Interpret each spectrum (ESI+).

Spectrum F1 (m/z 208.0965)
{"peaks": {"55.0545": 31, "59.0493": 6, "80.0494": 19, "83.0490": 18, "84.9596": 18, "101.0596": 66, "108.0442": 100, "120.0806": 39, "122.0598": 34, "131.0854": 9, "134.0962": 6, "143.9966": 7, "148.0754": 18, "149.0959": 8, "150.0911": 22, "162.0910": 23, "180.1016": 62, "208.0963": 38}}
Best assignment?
Composition C11H14NO3+; not identified further. Estimated probability 0.99. RT = 2.7 min

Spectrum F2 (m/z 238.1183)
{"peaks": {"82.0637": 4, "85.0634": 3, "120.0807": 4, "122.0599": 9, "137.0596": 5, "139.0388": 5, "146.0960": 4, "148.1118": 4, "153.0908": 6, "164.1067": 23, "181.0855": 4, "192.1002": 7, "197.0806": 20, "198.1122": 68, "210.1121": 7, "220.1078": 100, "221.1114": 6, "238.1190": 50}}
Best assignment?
Ion formula probably C11H16N3O3+. Estimated probability 0.51. RT = 2.5 min

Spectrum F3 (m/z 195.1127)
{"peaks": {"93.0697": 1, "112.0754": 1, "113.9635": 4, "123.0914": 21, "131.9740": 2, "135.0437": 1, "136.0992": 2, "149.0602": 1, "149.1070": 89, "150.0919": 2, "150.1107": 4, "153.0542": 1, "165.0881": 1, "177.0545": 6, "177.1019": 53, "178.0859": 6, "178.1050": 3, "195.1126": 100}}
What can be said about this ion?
Composition C10H15N2O2+; not identified further. Estimated probability 0.99. RT = 2.6 min.
Ranked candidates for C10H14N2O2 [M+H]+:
- 3-ethyl-4-(1H-imidazol-5-ylmethyl)oxolan-2-one, CCC1C(=O)OCC1Cc1cnc[nH]1: 11%
- Laccarin, CC(O)=C1C(O)=NC2C1=NCCC2C: 7%
- 3-(4,5,6,7-tetrahydro-1H-benzimidazol-2-yl)propanoic acid, O=C(O)CCc1nc2c([nH]1)CCCC2: 4%
- something else: 78%

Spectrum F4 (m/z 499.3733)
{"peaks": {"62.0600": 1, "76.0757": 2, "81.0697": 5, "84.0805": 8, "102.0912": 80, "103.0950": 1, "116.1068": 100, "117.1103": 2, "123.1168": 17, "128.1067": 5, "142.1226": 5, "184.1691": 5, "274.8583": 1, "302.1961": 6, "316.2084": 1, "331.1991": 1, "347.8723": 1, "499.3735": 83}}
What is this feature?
Ion C27H51N2O6+, likely [M+H]+ of C27H50N2O6; structure open. Estimated probability 0.97. RT = 2.5 min

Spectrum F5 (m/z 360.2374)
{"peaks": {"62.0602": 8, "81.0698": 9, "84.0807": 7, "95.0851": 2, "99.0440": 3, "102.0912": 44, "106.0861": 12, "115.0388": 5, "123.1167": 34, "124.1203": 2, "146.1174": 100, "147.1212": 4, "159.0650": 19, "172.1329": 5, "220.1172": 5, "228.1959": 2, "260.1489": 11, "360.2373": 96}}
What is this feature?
Ion C18H34NO6+, likely [M+H]+ of C18H33NO6; structure open. Estimated probability 0.98. RT = 2.7 min.
Ranked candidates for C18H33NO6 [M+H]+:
- COC(=O)CCC(=O)OC1CC(C)(C)N(OCC(C)(C)O)C(C)(C)C1: 4%
- CC(C)(O)CON1C(C)(C)CC(OC(=O)CCCC(=O)O)CC1(C)C: 3%
- CC1(C)CC(O)CC(C)(C)N1CCOCCOC(=O)CCCC(=O)O (in silico): 3%
- something else: 90%

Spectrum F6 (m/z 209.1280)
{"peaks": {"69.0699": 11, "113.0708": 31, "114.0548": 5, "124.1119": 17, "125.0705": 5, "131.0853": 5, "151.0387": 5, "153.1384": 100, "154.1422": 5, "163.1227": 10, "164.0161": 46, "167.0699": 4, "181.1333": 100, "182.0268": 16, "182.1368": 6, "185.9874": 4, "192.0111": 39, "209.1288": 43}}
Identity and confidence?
Composition C11H17N2O2+; not identified further. Estimated probability 0.96. RT = 2.5 min

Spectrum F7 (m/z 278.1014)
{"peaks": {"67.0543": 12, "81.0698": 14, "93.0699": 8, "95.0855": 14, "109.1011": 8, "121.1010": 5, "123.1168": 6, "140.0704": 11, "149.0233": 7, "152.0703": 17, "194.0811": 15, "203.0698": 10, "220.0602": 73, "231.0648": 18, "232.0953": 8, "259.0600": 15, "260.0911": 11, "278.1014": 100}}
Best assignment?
Composition C14H16NO5+; not identified further. Estimated probability 0.98. RT = 2.5 min

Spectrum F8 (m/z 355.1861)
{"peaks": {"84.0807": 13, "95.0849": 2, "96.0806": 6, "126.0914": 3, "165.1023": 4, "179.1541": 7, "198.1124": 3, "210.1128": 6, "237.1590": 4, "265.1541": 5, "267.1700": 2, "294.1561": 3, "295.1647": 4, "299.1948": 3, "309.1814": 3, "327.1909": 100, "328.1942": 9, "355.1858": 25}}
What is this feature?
Composition C17H27N2O6+; not identified further. Estimated probability 0.99. RT = 2.4 min

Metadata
Organism: Alternaria
MS platform: Q Exactive
Time: 3 weeks
Method: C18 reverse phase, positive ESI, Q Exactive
Material: fungal culture extract
Extract: ethyl acetate
Project: Chemical and Genetic Fungal Diversity
Accession: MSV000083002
